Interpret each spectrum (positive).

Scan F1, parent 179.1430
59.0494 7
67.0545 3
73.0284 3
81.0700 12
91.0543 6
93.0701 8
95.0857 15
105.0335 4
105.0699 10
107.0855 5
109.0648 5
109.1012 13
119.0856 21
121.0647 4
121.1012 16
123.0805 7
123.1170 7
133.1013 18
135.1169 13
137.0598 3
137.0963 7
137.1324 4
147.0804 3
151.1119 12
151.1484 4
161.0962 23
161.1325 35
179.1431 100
Ion formula C12H19O+; adduct and structure open. (p = 1.00). Retention 1185 s.

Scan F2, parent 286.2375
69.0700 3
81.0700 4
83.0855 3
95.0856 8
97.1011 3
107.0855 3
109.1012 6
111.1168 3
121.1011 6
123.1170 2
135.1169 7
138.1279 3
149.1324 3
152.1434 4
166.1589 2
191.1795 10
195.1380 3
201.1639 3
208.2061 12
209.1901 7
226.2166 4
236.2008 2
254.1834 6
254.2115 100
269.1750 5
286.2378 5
C16H32NO3+; most likely C16H31NO3 as [M+H]+. No structure assigned. (p = 0.98). Retention 1187 s.

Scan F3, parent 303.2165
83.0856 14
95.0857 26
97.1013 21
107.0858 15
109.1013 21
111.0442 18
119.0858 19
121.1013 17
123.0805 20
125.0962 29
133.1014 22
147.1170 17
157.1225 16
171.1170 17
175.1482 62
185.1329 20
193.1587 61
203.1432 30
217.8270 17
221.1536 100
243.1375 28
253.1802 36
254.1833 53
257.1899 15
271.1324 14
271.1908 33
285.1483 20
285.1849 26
C16H31O5+; most likely C16H30O5 as [M+H]+. No structure assigned. (p = 0.98). Retention 1188 s.

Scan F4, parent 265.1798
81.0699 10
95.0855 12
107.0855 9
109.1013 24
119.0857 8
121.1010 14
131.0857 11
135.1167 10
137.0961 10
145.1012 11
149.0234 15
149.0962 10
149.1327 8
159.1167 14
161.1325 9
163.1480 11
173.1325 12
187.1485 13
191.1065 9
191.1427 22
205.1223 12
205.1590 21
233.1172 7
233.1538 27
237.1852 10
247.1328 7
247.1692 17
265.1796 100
Ion formula C16H25O3+; adduct and structure open. (p = 0.95). Retention 1188 s.

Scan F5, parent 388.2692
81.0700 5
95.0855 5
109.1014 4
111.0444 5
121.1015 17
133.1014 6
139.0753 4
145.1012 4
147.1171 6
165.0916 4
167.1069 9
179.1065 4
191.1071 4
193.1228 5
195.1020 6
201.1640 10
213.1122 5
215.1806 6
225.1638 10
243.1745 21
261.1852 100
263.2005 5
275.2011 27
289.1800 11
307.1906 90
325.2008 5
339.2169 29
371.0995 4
C20H38NO6+; most likely C20H34O6 as [M+NH4]+. No structure assigned. (p = 0.97). Retention 1190 s.

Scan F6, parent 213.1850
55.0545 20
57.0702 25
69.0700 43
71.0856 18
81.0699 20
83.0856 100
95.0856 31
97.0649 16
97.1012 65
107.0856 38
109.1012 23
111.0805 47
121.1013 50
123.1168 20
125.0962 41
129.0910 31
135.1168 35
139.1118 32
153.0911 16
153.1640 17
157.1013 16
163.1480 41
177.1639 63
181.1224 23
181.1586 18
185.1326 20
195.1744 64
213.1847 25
Ion formula C13H25O2+; adduct and structure open. (p = 1.00). Retention 1191 s.

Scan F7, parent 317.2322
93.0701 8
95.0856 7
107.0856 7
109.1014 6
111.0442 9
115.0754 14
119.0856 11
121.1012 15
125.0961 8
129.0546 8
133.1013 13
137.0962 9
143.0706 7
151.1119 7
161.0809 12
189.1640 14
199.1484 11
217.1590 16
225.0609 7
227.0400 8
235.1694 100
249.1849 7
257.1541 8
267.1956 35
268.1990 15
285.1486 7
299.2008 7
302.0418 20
C17H33O5+; most likely C17H32O5 as [M+H]+. No structure assigned. (p = 0.98). Retention 1192 s.

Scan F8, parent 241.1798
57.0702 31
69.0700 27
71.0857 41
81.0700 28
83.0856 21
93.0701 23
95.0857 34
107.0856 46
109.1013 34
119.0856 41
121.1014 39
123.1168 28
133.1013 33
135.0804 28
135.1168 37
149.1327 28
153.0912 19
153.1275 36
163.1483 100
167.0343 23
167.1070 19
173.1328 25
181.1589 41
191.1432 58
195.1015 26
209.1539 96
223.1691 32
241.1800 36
C14H25O3+; most likely C14H24O3 as [M+H]+. No structure assigned. (p = 0.84). Retention 1193 s.

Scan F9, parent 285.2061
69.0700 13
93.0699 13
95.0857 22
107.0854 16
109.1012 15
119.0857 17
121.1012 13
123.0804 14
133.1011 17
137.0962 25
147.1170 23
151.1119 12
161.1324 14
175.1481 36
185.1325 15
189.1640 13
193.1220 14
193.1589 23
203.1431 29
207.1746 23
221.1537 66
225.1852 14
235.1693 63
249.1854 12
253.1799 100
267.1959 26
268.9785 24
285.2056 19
Ion formula C16H29O4+; adduct and structure open. (p = 1.00). Retention 1194 s.

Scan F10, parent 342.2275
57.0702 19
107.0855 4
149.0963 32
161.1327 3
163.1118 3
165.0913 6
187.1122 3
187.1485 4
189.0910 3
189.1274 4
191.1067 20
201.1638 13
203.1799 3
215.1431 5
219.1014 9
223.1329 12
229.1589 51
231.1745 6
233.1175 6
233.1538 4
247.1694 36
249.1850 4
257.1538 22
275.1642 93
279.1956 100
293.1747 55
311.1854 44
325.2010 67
C18H32NO5+; most likely C18H28O5 as [M+NH4]+. No structure assigned. (p = 0.99). Retention 1203 s.

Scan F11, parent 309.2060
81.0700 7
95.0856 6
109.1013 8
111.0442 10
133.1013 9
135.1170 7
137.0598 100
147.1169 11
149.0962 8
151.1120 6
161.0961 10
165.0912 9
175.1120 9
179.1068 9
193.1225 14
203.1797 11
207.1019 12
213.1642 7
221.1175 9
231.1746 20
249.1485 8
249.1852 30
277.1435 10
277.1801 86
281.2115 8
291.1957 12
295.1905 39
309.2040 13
Ion formula C18H29O4+; adduct and structure open. (p = 0.98). Retention 1204 s.

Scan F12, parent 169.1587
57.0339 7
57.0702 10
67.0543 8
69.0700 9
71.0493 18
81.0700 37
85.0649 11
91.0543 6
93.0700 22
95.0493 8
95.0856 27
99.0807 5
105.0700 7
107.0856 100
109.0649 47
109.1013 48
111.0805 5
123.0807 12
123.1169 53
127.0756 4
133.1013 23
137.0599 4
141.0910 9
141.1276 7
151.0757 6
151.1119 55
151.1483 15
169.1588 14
C11H21O+; most likely C11H20O as [M+H]+. No structure assigned. (p = 0.90). Retention 1204 s.

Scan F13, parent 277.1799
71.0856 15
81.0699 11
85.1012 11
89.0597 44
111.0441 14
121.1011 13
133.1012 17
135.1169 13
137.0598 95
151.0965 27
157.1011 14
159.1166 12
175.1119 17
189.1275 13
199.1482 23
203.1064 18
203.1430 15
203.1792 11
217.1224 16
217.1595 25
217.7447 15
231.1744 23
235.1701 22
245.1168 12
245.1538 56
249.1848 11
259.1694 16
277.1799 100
Ion formula C17H25O3+; adduct and structure open. (p = 1.00). Retention 1205 s.

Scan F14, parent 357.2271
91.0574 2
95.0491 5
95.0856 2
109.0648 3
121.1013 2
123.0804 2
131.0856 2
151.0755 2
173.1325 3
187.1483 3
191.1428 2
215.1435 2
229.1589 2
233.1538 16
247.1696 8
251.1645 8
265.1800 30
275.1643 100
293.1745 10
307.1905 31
C19H33O6+; most likely C19H32O6 as [M+H]+. No structure assigned. (p = 0.98). Retention 1205 s.

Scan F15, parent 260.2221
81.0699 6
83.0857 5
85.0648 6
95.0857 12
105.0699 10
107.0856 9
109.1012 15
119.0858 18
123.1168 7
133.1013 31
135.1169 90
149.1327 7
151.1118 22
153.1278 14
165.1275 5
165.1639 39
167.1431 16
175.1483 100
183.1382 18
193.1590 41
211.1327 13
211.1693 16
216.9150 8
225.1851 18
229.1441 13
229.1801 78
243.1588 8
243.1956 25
Ion formula C14H30NO3+; adduct and structure open. Class: Fatty Acyls. (p = 1.00). Retention 1207 s.

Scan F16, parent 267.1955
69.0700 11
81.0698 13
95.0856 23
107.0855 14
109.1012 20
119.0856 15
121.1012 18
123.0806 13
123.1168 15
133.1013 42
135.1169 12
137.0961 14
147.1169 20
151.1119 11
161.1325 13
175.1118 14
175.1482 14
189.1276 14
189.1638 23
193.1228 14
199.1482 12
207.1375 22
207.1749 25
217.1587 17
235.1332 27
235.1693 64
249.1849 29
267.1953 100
Ion formula C16H27O3+; adduct and structure open. (p = 1.00). Retention 1210 s.

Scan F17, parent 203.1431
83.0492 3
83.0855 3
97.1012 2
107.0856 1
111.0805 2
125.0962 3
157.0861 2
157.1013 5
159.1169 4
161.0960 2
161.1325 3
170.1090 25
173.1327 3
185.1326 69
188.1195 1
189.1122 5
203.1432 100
Ion formula C14H19O+; adduct and structure open. (p = 1.00). Retention 1211 s.

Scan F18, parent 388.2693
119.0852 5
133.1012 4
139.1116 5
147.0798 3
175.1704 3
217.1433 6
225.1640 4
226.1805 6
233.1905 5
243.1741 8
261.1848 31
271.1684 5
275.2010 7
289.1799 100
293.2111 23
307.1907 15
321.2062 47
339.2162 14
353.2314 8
Ion formula C20H38NO6+; adduct and structure open. (p = 1.00). Retention 1212 s.

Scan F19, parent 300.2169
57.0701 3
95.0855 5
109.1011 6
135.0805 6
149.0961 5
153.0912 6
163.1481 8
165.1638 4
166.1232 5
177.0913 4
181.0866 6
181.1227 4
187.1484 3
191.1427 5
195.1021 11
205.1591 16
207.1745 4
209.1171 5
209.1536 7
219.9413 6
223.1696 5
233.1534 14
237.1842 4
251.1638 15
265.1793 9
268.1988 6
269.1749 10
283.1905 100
Ion formula C16H30NO4+; adduct and structure open. (p = 1.00). Retention 1212 s.

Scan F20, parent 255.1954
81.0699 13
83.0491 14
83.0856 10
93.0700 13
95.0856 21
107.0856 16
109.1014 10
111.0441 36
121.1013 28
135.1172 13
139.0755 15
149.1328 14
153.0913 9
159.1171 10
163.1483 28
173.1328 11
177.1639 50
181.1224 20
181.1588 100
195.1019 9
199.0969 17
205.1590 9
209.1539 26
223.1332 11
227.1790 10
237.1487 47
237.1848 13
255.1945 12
Ion formula C15H27O3+; adduct and structure open. (p = 0.98). Retention 1214 s.

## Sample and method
Listed for the study as a whole: Synechococcus, environmental samples
Instrument: Q Exactive HF
Preparation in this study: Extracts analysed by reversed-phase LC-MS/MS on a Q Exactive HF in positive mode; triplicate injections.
Method: positive mode LC-MS/MS, Q Exactive HF
Dataset: DOM Interlab-LCMS 2021 - Lab24
Repository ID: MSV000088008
